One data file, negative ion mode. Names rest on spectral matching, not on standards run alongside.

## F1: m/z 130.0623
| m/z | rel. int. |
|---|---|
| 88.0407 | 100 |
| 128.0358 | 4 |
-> C4H8N3O2-; most likely C4H9N3O2 as [M-H]-. No structure assigned. Likely class: Carboxylic acids and derivatives. (p = 0.96). Retention time: 9.8 min. Energy setting: 40.
Fragment ions: 88.0407 = C3H6NO2- loss of CH2N2
Structure candidates for C4H9N3O2 [M-H]-, most likely first: 22% Creatine, CN(CC(=O)O)C(=N)N | 9% 2-carbamimidamidopropanoic acid, CC(NC(=N)N)C(=O)O | 69% something else

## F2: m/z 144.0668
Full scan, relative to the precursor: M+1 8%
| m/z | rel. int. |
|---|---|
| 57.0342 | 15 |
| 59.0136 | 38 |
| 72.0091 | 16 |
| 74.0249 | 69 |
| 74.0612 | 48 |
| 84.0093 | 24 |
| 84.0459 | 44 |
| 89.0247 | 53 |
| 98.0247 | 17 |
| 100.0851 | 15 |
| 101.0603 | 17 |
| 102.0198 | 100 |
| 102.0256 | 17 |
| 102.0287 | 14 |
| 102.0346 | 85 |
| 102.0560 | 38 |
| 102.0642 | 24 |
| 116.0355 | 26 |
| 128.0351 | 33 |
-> Composition C6H10NO3-; not identified further. Likely class: Carboxylic acids and derivatives. (p = 0.98). Retention time: 8.2 min. Energy setting: 40.
Fragment ions: 128.0351 = C5H6NO3- loss of CH4 | 116.0355 = C4H6NO3- loss of C2H4 | 102.0560 = C4H8NO2- loss of C2H2O | 102.0198 = C3H4NO3- loss of C3H6 | 101.0603 = C5H9O2- loss of HNCO | 98.0247 = C4H4NO2- loss of C2H6O | 89.0247 = C3H5O3- loss of C3H5N | 84.0459 = C4H6NO- loss of C2H4O2 | 84.0093 = C3H2NO2- loss of C3H8O | 74.0612 = C3H8NO- loss of C3H2O2 | 74.0249 = C2H4NO2- loss of C4H6O | 72.0091 = C2H2NO2- loss of C4H8O | 59.0136 = C2H3O2- loss of C4H7NO | 57.0342 = C3H5O- loss of C3H5NO2

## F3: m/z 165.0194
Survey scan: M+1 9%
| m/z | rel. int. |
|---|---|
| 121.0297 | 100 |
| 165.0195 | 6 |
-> C8H5O4-; most likely C8H6O4 as [M-H]-. No structure assigned. (p = 0.98). Retention time: 8.6 min. Energy setting: 40.
Fragment ions: 165.0195 = C8H5O4- precursor | 121.0297 = C7H5O2- loss of CO2
Structure candidates for C8H6O4 [M-H]-, most likely first: 30% Terephthalic acid, O=C(O)c1ccc(C(=O)O)cc1 | 70% something else

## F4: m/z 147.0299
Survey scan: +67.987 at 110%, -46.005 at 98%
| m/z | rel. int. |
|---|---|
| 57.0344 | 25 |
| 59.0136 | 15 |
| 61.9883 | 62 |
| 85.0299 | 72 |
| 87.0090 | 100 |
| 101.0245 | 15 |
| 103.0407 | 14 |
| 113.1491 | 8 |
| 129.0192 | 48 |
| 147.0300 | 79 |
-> Composition C5H7O5-; not identified further. Likely class: Fatty Acyls. (p = 1.00). Retention time: 13.4 min. Energy setting: 40.
Fragment ions: 147.0300 = C5H7O5- precursor | 129.0192 = C5H5O4- loss of H2O | 103.0407 = C4H7O3- loss of CO2 | 101.0245 = C4H5O3- loss of CH2O2 | 87.0090 = C3H3O3- loss of C2H4O2 | 85.0299 = C4H5O2- loss of CH2O3 | 59.0136 = C2H3O2- loss of C3H4O3 | 57.0344 = C3H5O- loss of C2H2O4

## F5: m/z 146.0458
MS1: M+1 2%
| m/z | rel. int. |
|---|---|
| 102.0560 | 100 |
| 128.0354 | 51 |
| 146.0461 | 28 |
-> Composition C5H8NO4-; not identified further. (p = 1.00). Retention time: 11.1 min. Energy setting: 40.
Fragment ions: 146.0461 = C5H8NO4- precursor | 128.0354 = C5H6NO3- loss of H2O | 102.0560 = C4H8NO2- loss of CO2

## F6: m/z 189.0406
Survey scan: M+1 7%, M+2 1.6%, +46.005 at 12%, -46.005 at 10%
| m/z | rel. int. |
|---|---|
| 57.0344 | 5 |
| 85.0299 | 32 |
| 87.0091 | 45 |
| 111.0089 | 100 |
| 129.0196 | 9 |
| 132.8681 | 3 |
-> Composition C7H9O6-; not identified further. (p = 1.00). Retention time: 12.6 min. Energy setting: 40.
Fragment ions: 129.0196 = C5H5O4- loss of C2H4O2 | 111.0089 = C5H3O3- loss of C2H6O3 | 87.0091 = C3H3O3- loss of C4H6O3 | 85.0299 = C4H5O2- loss of C3H4O4 | 57.0344 = C3H5O- loss of C4H4O5

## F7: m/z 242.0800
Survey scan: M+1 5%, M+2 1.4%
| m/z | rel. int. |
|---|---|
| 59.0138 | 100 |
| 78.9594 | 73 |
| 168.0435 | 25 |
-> Composition C7H17NO6P-; not identified further. (p = 0.95). Retention time: 14.0 min. Energy setting: 40.
Fragment ions: 168.0435 = C4H11NO4P- loss of C3H6O2 | 78.9594 = O3P- loss of C7H17NO3 | 59.0138 = C2H3O2- loss of C5H14NO4P

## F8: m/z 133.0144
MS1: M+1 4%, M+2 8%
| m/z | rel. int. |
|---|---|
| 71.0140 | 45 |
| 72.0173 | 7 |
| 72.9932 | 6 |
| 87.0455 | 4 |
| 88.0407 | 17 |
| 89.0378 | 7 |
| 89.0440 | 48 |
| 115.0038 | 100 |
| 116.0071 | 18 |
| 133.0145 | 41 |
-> Composition C4H5O5-; not identified further. Another ion of the same compound would help confirm this. (p = 0.98). Retention time: 11.4 min. Energy setting: 40.
Fragment ions: 133.0145 = C4H5O5- precursor | 115.0038 = C4H3O4- loss of H2O | 72.9932 = C2HO3- loss of C2H4O2 | 71.0140 = C3H3O2- loss of CH2O3

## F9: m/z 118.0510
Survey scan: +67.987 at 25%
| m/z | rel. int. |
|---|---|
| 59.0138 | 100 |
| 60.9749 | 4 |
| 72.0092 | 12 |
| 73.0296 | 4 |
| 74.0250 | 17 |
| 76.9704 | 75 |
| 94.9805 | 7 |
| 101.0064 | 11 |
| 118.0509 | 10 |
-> C4H8NO3-; most likely C4H9NO3 as [M-H]-. No structure assigned. (p = 0.99). Retention time: 11.6 min. Energy setting: 40.
Fragment ions: 118.0509 = C4H8NO3- precursor | 74.0250 = C2H4NO2- loss of C2H4O | 73.0296 = C3H5O2- loss of CH3NO | 72.0092 = C2H2NO2- loss of C2H6O | 59.0138 = C2H3O2- loss of C2H5NO
Structure candidates for C4H9NO3 [M-H]-, most likely first: 38% .gamma.-Amino-.beta.-hydroxybutyric acid, NCC(O)CC(=O)O | 11% threonine, CC(O)C(N)C(=O)O | 5% N-ethoxy-N-hydroxyacetamide, CCON(O)C(C)=O | 3% N-hydroxy-N-(2-hydroxyethyl)acetamide, CC(=O)N(O)CCO | 43% something else

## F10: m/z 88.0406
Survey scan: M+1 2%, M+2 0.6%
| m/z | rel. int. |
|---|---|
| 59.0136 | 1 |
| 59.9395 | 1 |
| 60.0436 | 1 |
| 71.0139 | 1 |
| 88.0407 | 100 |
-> Composition C3H6NO2-; not identified further. Possibly formed in the source. (p = 1.00). Retention time: 11.7 min. Energy setting: 40.
Fragment ions: 88.0407 = C3H6NO2- precursor | 71.0139 = C3H3O2- loss of NH3 | 59.0136 = C2H3O2- loss of CH3N

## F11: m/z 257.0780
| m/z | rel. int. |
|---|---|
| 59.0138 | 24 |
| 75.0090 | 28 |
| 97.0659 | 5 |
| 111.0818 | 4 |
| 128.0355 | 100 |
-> Composition C10H13N2O6-; not identified further. (p = 1.00). Retention time: 8.7 min. Energy setting: 40.
Fragment ions: 128.0355 = C5H6NO3- loss of C5H7NO3 | 97.0659 = C6H9O- loss of C4H4N2O5 | 75.0090 = C2H3O3- loss of C8H10N2O3 | 59.0138 = C2H3O2- loss of C8H10N2O4

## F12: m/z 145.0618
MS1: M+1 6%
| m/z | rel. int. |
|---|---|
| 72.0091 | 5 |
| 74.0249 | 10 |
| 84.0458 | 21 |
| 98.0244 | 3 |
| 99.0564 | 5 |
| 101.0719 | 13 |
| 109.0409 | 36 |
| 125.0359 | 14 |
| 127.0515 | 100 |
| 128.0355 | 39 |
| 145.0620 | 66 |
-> [M-H]-, C5H10N2O3, N=C(O)CCC(N)C(=O)O, Glutamine [level 2] Could also be Ala-gly (CC(N)C(=O)NCC(=O)O). Compound class: Organic acids and derivatives > Carboxylic acids and derivatives. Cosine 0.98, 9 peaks. Retention time: 10.5 min. Energy setting: 40.
Fragment ions: 145.0620 = C5H9N2O3- precursor | 128.0355 = C5H6NO3- loss of NH3 | 127.0515 = C5H7N2O2- loss of H2O | 109.0409 = C5H5N2O- loss of 2 H2O | 101.0719 = C4H9N2O- loss of CO2 | 98.0244 = C4H4NO2- loss of CH5NO | 84.0458 = C4H6NO- loss of CH3NO2 | 74.0249 = C2H4NO2- loss of C3H5NO | 72.0091 = C2H2NO2- loss of C3H7NO

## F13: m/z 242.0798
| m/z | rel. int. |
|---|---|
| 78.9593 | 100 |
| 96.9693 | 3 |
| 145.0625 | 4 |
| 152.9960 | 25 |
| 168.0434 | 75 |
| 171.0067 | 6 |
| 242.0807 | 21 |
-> Composition C7H17NO6P-; not identified further. (p = 1.00). Retention time: 10.4 min. Energy setting: 40.
Fragment ions: 242.0807 = C7H17NO6P- precursor | 171.0067 = C3H8O6P- loss of C4H9N | 168.0434 = C4H11NO4P- loss of C3H6O2 | 152.9960 = C3H6O5P- loss of C4H11NO | 78.9593 = O3P- loss of C7H17NO3

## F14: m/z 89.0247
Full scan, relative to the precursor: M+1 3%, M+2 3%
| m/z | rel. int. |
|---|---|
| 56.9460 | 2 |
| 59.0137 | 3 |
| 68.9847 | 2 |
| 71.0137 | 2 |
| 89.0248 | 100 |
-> Composition C3H5O3-; not identified further. Possibly formed in the source. (p = 0.92). Retention time: 16.1 min. Energy setting: 40.
Fragment ions: 89.0248 = C3H5O3- precursor | 71.0137 = C3H3O2- loss of H2O | 59.0137 = C2H3O2- loss of CH2O

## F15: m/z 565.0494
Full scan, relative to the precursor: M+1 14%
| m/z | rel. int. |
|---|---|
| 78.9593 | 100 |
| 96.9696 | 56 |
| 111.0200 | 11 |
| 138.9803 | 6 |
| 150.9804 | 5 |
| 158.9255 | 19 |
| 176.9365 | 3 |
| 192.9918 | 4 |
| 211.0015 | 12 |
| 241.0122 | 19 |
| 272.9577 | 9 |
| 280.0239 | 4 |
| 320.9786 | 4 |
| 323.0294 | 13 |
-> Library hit: Uridine diphosphate glucose; C15H24N2O17P2; [M-H]-; OC1C(O)C(CO)OC(OP(=O)(O)OP(=O)(O)OCC2OC(n3ccc(O)nc3=O)C(O)C2O)C1O. Stereochemistry is not determined. (Nucleosides, nucleotides, and analogues / Pyrimidine nucleotides). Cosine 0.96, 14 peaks. Retention time: 12.8 min. Energy setting: 40.
Fragment ions: 323.0294 = C9H12N2O9P- | 320.9786 = C6H11O11P2- | 280.0239 = C8H11NO8P- | 241.0122 = C6H10O8P- | 211.0015 = C5H8O7P- | 192.9918 = C5H6O6P- | 150.9804 = C3H4O5P- | 138.9803 = C2H4O5P- | 111.0200 = C4H3N2O2- | 96.9696 = H2O4P- | 78.9593 = O3P-

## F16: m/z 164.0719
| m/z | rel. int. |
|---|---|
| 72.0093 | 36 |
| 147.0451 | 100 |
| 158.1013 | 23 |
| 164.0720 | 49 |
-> C9H10NO2-; most likely C9H11NO2 as [M-H]-. No structure assigned. (p = 0.98). Retention time: 9.4 min. Energy setting: 40.
Fragment ions: 164.0720 = C9H10NO2- precursor | 147.0451 = C9H7O2- loss of NH3 | 72.0093 = C2H2NO2- loss of C7H8
Structure candidates for C9H11NO2 [M-H]-, most likely first: 36% Phenylalanine, NC(Cc1ccccc1)C(=O)O | 64% something else

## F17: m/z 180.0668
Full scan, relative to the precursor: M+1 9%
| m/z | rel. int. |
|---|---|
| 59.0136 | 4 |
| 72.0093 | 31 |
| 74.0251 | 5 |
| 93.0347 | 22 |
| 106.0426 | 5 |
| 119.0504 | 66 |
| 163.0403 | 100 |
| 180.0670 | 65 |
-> C9H11NO3, seen as [M-H]-. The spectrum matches Tyrosine, NC(Cc1ccc(O)cc1)C(=O)O (MSI level 2). Belongs to Organic acids and derivatives / Carboxylic acids and derivatives. Retention time: 8.5 min. Energy setting: 40.
Fragment ions: 180.0670 = C9H10NO3- precursor | 163.0403 = C9H7O3- loss of NH3 | 119.0504 = C8H7O- loss of CH3NO2 | 93.0347 = C6H5O- loss of C3H5NO2 | 74.0251 = C2H4NO2- glycinate | 72.0093 = C2H2NO2- loss of C7H8O | 59.0136 = C2H3O2- acetate or sugar cross-ring ion

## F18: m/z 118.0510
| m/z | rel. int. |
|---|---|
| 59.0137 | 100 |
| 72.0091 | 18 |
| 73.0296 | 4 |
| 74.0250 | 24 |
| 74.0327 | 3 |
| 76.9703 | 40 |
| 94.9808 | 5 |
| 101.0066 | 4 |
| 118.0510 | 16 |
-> C4H8NO3-; most likely C4H9NO3 as [M-H]-. No structure assigned. (p = 0.99). Retention time: 12.0 min. Energy setting: 40.
Fragment ions: 118.0510 = C4H8NO3- precursor | 74.0250 = C2H4NO2- loss of C2H4O | 73.0296 = C3H5O2- loss of CH3NO | 72.0091 = C2H2NO2- loss of C2H6O | 59.0137 = C2H3O2- loss of C2H5NO
Structure candidates for C4H9NO3 [M-H]-, most likely first: 38% .gamma.-Amino-.beta.-hydroxybutyric acid, NCC(O)CC(=O)O | 11% threonine, CC(O)C(N)C(=O)O | 5% N-ethoxy-N-hydroxyacetamide, CCON(O)C(C)=O | 3% N-hydroxy-N-(2-hydroxyethyl)acetamide, CC(=O)N(O)CCO | 43% something else

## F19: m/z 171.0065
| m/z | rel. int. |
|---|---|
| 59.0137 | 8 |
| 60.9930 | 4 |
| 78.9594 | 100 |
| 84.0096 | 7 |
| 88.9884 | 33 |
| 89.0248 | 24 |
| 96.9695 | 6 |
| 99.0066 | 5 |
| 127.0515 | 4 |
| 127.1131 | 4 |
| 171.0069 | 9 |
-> Composition C3H8O6P-; not identified further. (p = 1.00). Retention time: 12.0 min. Energy setting: 40.
Fragment ions: 171.0069 = C3H8O6P- precursor | 96.9695 = H2O4P- loss of C3H6O2 | 89.0248 = C3H5O3- loss of H3O3P | 78.9594 = O3P- loss of C3H8O3 | 60.9930 = CHO3- loss of C2H7O3P | 59.0137 = C2H3O2- loss of CH5O4P

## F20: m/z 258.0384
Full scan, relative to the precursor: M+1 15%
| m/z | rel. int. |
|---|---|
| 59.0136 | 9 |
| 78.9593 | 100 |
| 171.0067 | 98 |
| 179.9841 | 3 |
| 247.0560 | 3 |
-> C6H13NO8P-; most likely C6H14NO8P as [M-H]-. No structure assigned. (p = 0.94). Retention time: 11.7 min. Energy setting: 40.
Fragment ions: 171.0067 = C3H8O6P- loss of C3H5NO2 | 78.9593 = O3P- loss of C6H13NO5 | 59.0136 = C2H3O2- loss of C4H10NO6P
Structure candidates for C6H14NO8P [M-H]-, most likely first: 22% glycero-3-phosphoserine, NC(COP(=O)(O)OCC(O)CO)C(=O)O | 8% Glucosamine-1P, NC1C(OP(=O)(O)O)OC(CO)C(O)C1O | 70% something else

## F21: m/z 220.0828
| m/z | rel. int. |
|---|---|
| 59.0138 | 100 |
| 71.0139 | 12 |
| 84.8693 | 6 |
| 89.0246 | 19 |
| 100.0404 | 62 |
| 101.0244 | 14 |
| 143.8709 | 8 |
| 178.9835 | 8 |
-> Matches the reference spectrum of N-acetylglucosamine. Formula C8H15NO6, ion [M-H]-, structure CC(O)=NC1C(O)OC(CO)C(O)C1O. Ambiguous: N-Acetyl-D-Mannosamine (CC(=O)NC(C=O)C(O)C(O)C(O)CO) fits too. Compound class: Organic oxygen compounds > Organooxygen compounds. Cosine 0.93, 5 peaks. Retention time: 10.2 min. Energy setting: 40.
Fragment ions: 101.0244 = C4H5O3- loss of C4H9NO3 | 100.0404 = C4H6NO2- loss of C4H8O4 | 89.0246 = C3H5O3- loss of C5H9NO3 | 59.0138 = C2H3O2- loss of C6H11NO4

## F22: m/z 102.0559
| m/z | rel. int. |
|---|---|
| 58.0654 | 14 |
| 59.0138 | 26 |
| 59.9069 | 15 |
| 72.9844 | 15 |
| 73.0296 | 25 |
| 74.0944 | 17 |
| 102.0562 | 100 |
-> C4H8NO2-; most likely C4H9NO2 as [M-H]-. No structure assigned. (p = 0.96). Retention time: 10.4 min. Energy setting: 40.
Fragment ions: 102.0562 = C4H8NO2- precursor | 73.0296 = C3H5O2- loss of CH3N | 59.0138 = C2H3O2- loss of C2H5N | 58.0654 = C3H8N- loss of CO2

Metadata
Species: Mus musculus
Acquired on: Thermo Q Exactive Plus Orbitrap
Genotype: ApoE knockout
Treatment: untreated
Material: bone marrow-derived macrophages
Sample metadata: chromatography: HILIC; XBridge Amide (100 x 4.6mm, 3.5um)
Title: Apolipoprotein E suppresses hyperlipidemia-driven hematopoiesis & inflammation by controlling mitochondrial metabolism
